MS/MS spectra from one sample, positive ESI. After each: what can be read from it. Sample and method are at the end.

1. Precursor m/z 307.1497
292.888 (15), 271.128 (20), 245.095 (26), 156.066 (68, C7H10NO3+), 146.081 (23), 138.055 (19), 128.071 (38), 116.071 (321, C5H10NO2+), 111.045 (32), 110.060 (90, C6H8NO+), 90.949 (18), 84.081 (213, C5H10N+), 84.045 (24), 83.050 (33), 82.066 (73, C5H8N+), 74.061 (19), 72.938 (33), 70.066 (999, C4H8N+), 70.029 (21), 68.050 (16), 67.055 (20), 57.936 (18), 56.050 (26), 55.935 (29), 55.055 (28), 54.043 (15), 53.040 (13)
Result: C12H23N2O7+; most likely C12H22N2O7 as [M+H]+. No structure assigned. Class: Carboxylic acids and derivatives. Confidence 0.93. It comes off at 1.9 min. CE 60.

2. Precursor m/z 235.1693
235.169 (886, C15H23O2+ (precursor)), 179.107 (166, C11H15O2+ (C4H8 lost)), 159.125 (107), 132.069 (90), 113.964 (97), 90.948 (214), 72.938 (570), 69.045 (82), 57.071 (999, C4H9+), 56.966 (89), 56.943 (71), 55.935 (151), 52.900 (80)
Result: C15H23O2+; most likely C15H22O2 as [M+H]+. No structure assigned. Confidence 0.97. It comes off at 2.1 min. CE 60.
Candidates for C15H22O2 [M+H]+, with the chance of each: 3,5-Ditert-butyl-4-hydroxybenzaldehyde, CC(C)(C)c1cc(C=O)cc(C(C)(C)C)c1O: 36% | 3,5-Di-tert-butylsalicylaldehyde, CC(C)(C)c1cc(C=O)c(O)c(C(C)(C)C)c1: 10% | something else: 54%

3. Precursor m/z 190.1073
190.107 (524, C8H16NO4+ (precursor)), 172.097 (88, C8H14NO3+ (H2O lost)), 144.102 (79, C7H14NO2+ (CH2O2 lost)), 130.086 (188, C6H12NO2+ (C2H4O2 lost)), 113.060 (63, C6H9O2+ (C2H7NO2 lost)), 112.076 (457, C6H10NO+ (C2H6O3 lost)), 102.056 (62, C4H8NO2+ (C4H8O2 lost)), 100.076 (67, C5H10NO+ (C3H6O3 lost)), 96.081 (51, C6H10N+ (C2H6O4 lost)), 95.050 (206, C6H7O+ (C2H9NO3 lost)), 90.948 (67), 87.045 (76, C4H7O2+), 84.081 (78, C5H10N+), 84.045 (64, C4H6NO+), 83.050 (162, C5H7O+), 82.066 (167, C5H8N+), 80.050 (66, C5H6N+), 72.938 (217), 70.066 (61, C4H8N+), 69.034 (95, C4H5O+), 67.055 (259, C5H7+), 65.039 (62, C5H5+), 60.082 (50, C3H10N+), 60.045 (999, C2H6NO+), 56.966 (75), 56.050 (171, C3H6N+), 55.935 (252), 55.055 (66, C4H7+)
Result: The ion is C8H16NO4+. Confidence 0.99. It comes off at 2.1 min. CE 60.

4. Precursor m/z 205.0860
192.983 (28), 177.039 (27), 149.023 (999, C8H5O3+ (C4H8 lost)), 125.961 (27), 121.040 (120), 121.029 (285, C7H5O2+ (C5H8O lost)), 111.045 (63, C6H7O2+ (C6H6O lost)), 98.060 (51), 93.034 (35), 90.948 (142), 80.050 (38), 72.938 (148), 72.081 (39), 71.930 (24), 70.066 (54), 70.005 (25), 65.039 (499, C5H5+), 62.887 (21), 59.981 (21), 57.071 (31), 56.943 (45), 55.935 (173), 55.019 (31)
Result: [M+H-H2O]+ of C12H14O4: Monobutyl phthalate, CCCCOC(=O)c1ccccc1C(=O)O, or an isomer much like it. Class: Benzene and substituted derivatives. Confidence 0.91. It comes off at 2.1 min. CE 60.
Candidates for C12H14O4 [M+H-H2O]+, with the chance of each: Monobutyl phthalate, CCCCOC(=O)c1ccccc1C(=O)O: 47% | something else: 53%

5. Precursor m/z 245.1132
245.113 (999, C10H17N2O5+ (precursor)), 230.089 (92), 209.091 (73), 197.881 (47), 186.099 (413), 184.085 (75, C8H12N2O3+•), 150.079 (210, C8H10N2O+•), 138.055 (168, C7H8NO2+), 137.071 (473, C7H9N2O+), 110.060 (234, C6H8NO+), 109.048 (43), 108.044 (46, C6H6NO+), 96.045 (54, C5H6NO+), 90.949 (44), 84.082 (66, C5H10N+), 83.930 (42), 82.066 (96, C5H8N+), 80.050 (104, C5H6N+), 72.938 (54), 70.066 (55, C4H8N+), 59.909 (51), 55.935 (40), 55.055 (49, C4H7+), 51.941 (81)
Result: Best structure, with high confidence: palythine, COC1C(=N)CC(O)(CO)CC1=NCC(=O)O (C10H16N2O5, [M+H]+). Confidence 0.90. It comes off at 2.2 min. CE 60.
Candidates for C10H16N2O5 [M+H]+, with the chance of each: palythine, COC1C(=N)CC(O)(CO)CC1=NCC(=O)O: 90% | something else: 10%

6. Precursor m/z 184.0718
184.072 (559, C7H10N3O3+ (precursor)), 166.061 (238, C7H8N3O2+ (H2O lost)), 140.034 (278, C6H6NO3+ (CH4N2 lost)), 139.070 (20), 138.066 (999, C6H8N3O+ (CH2O2 lost)), 132.967 (18), 117.980 (87), 116.972 (201), 115.964 (22), 114.055 (236, C5H8NO2+ (C2H2N2O lost)), 112.040 (468, C5H6NO2+ (C2H4N2O lost)), 105.034 (27), 96.045 (713, C5H6NO+ (C2H4N2O2 lost)), 95.061 (22), 94.029 (20), 90.948 (22), 83.014 (94, C4H3O2+), 75.946 (29), 72.938 (78), 70.066 (260, C4H8N+), 69.009 (139, C2HN2O+), 68.050 (493, C4H6N+), 60.045 (20), 58.943 (55), 57.936 (70), 57.046 (75, C2H5N2+), 56.943 (61), 55.019 (182, C3H3O+)
Result: C7H10N3O3+; most likely C7H9N3O3 as [M+H]+. No structure assigned. Confidence 0.92. It comes off at 2.2 min. CE 60.
Candidates for C7H9N3O3 [M+H]+, with the chance of each: Cc1nc(N)[nH]c(=O)c1CC(=O)O: 36% | something else: 64%

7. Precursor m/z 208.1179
190.107 (322, C8H16NO4+ (H2O lost)), 166.108 (46, C6H16NO4+ (C2H2O lost)), 148.097 (58, C6H14NO3+ (C2H4O2 lost)), 130.086 (50, C6H12NO2+ (C2H6O3 lost)), 113.059 (116, C6H9O2+ (C2H9NO3 lost)), 112.076 (619, C6H10NO+ (C2H8O4 lost)), 100.076 (65, C5H10NO+), 95.050 (215, C6H7O+), 94.066 (38), 90.948 (40), 84.081 (38), 83.050 (53, C5H7O+), 82.066 (56, C5H8N+), 80.050 (38), 72.938 (132), 72.082 (68, C4H10N+), 72.045 (62, C3H6NO+), 71.050 (33), 70.066 (41, C4H8N+), 69.034 (53, C4H5O+), 67.055 (221, C5H7+), 60.045 (999, C2H6NO+), 57.034 (58, C3H5O+), 56.050 (149, C3H6N+), 55.935 (77), 55.055 (144, C4H7+)
Result: C8H18NO5+; most likely C8H17NO5 as [M+H]+. No structure assigned. Confidence 0.98. It comes off at 2.4 min. CE 60.
Candidates for C8H17NO5 [M+H]+, with the chance of each: N-[(2S,3R,4S,5R)-1,3,4,5-tetrahydroxyhexan-2-yl]acetamide, CC(=O)NC(CO)C(O)C(O)C(C)O: 10% | N-[(2S,3R,4S,5R)-3,4,5,6-tetrahydroxyhexan-2-yl]acetamide, CC(=O)NC(C)C(O)C(O)C(O)CO: 4% | something else: 86%

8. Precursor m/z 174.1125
174.112 (492, C8H16NO3+ (precursor)), 156.102 (235, C8H14NO2+ (H2O lost)), 128.951 (40), 128.107 (775, C7H14NO+ (CH2O2 lost)), 128.071 (360, C6H10NO2+ (C2H6O lost)), 114.055 (297, C5H8NO2+ (C3H8O lost)), 110.097 (652, C7H12N+ (CH2O2 + H2O lost)), 96.081 (71, C6H10N+ (C2H6O3 lost)), 92.901 (85), 91.054 (51, C7H7+ (CH9NO3 lost)), 90.948 (79), 87.045 (42, C4H7O2+ (C4H9NO lost)), 84.082 (66, C5H10N+ (C3H6O3 lost)), 82.066 (345, C5H8N+ (C3H8O3 lost)), 72.938 (388), 71.069 (53), 70.958 (42), 70.942 (71), 70.066 (999, C4H8N+), 69.935 (40), 68.050 (207, C4H6N+), 61.009 (41), 59.050 (168, C3H7O+), 56.943 (187), 56.050 (58, C3H6N+), 55.935 (65), 55.055 (367, C4H7+), 53.940 (81)
Result: C8H16NO3+; most likely C8H15NO3 as [M+H]+. No structure assigned. Confidence 0.97. It comes off at 2.4 min. CE 60.

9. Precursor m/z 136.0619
136.062 (999, C5H6N5+ (precursor)), 119.035 (315, C5H3N4+ (NH3 lost)), 118.943 (6), 109.051 (17, C4H5N4+ (HCN lost)), 108.958 (7), 94.040 (63, C4H4N3+ (CH2N2 lost)), 92.025 (56, C4H2N3+ (CH4N2 lost)), 90.948 (46), 76.933 (9), 72.938 (78), 71.930 (12), 67.030 (30, C3H3N2+ (C2H3N3 lost)), 56.943 (33), 55.935 (23)
Result: The ion is C5H6N5+. Class: Imidazopyrimidines. Confidence 1.00. It comes off at 2.4 min. CE 60.

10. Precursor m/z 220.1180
220.118 (618, C9H18NO5+ (precursor)), 174.112 (999, C8H16NO3+ (CH2O2 lost)), 174.078 (33), 156.101 (152), 128.107 (451, C7H14NO+ (C2H4O4 lost)), 110.097 (26), 102.949 (29), 95.050 (38), 90.948 (32), 90.056 (80, C3H8NO2+), 85.065 (930, C5H9O+), 84.081 (167, C5H10N+), 73.085 (31), 72.938 (125), 72.082 (77, C4H10N+), 71.050 (129, C4H7O+), 70.066 (34), 67.055 (646, C5H7+), 65.039 (29), 58.066 (116, C3H8N+), 57.936 (23), 57.071 (290, C4H9+), 57.034 (93, C3H5O+), 56.966 (103), 56.050 (87, C3H6N+), 55.935 (279), 55.055 (88, C4H7+), 51.941 (26)
Result: C9H18NO5+; most likely C9H17NO5 as [M+H]+. No structure assigned. Class: Carboxylic acids and derivatives. Confidence 0.99. It comes off at 2.5 min. CE 60.

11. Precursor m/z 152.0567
152.057 (999, C5H6N5O+ (precursor)), 135.030 (162, C5H3N4O+ (NH3 lost)), 134.046 (35, C5H4N5+ (H2O lost)), 128.046 (196), 111.044 (21), 110.911 (6), 110.072 (6), 110.060 (24), 110.035 (325, C4H4N3O+ (CH2N2 lost)), 109.077 (6), 109.052 (198), 107.050 (6), 107.035 (46, C4H3N4+ (CH3NO lost)), 96.045 (42), 95.049 (6), 93.009 (26, C4HN2O+ (CH5N3 lost)), 92.900 (86), 88.953 (6), 82.041 (59, C3H4N3+ (C2H2N2O lost)), 81.058 (10), 81.045 (6), 80.050 (56), 80.025 (43, C3H2N3+ (C2H4N2O lost)), 70.943 (12), 65.039 (26), 57.034 (6), 55.030 (95, C2H3N2+ (C3H3N3O lost)), 53.039 (6)
Result: The ion is C5H6N5O+. Class: Imidazopyrimidines. Confidence 1.00. It comes off at 2.5 min. CE 60.

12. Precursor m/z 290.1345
290.134 (999, C11H20N3O6+ (precursor)), 272.124 (135), 212.102 (55), 200.103 (113), 194.092 (50), 165.066 (41, C8H9N2O2+), 146.092 (491, C5H12N3O2+), 144.065 (42, C6H10NO3+), 128.082 (55, C5H10N3O+), 113.071 (24, C5H9N2O+), 111.056 (104, C5H7N2O+), 104.071 (78, C4H10NO2+), 99.044 (19), 97.029 (52, C5H5O2+), 96.045 (21), 87.045 (593, C4H7O2+), 86.061 (531, C4H8NO+), 84.081 (21), 84.045 (21), 83.061 (39, C4H7N2+), 81.034 (21), 71.050 (75, C4H7O+), 70.066 (99, C4H8N+), 69.034 (143, C4H5O+), 68.050 (19), 60.056 (104), 57.034 (68, C3H5O+), 56.050 (66, C3H6N+)
Result: The ion is C11H20N3O6+. Confidence 0.98. It comes off at 2.5 min. CE 60.

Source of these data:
Species: Rattus norvegicus
Acquired on: Thermo Q Exactive Orbitrap
This injection: health: CCl4-induced liver fibrosis; dose: 100 mg/kg body weight; material: feces; time: 2 weeks; chromatography: Reversed phase; ACQUITY UPLC HSS T3 (100 x 2.1mm, 1.8um); treatment: 40% CCl4 + corn oil(Two times each week)
Dataset: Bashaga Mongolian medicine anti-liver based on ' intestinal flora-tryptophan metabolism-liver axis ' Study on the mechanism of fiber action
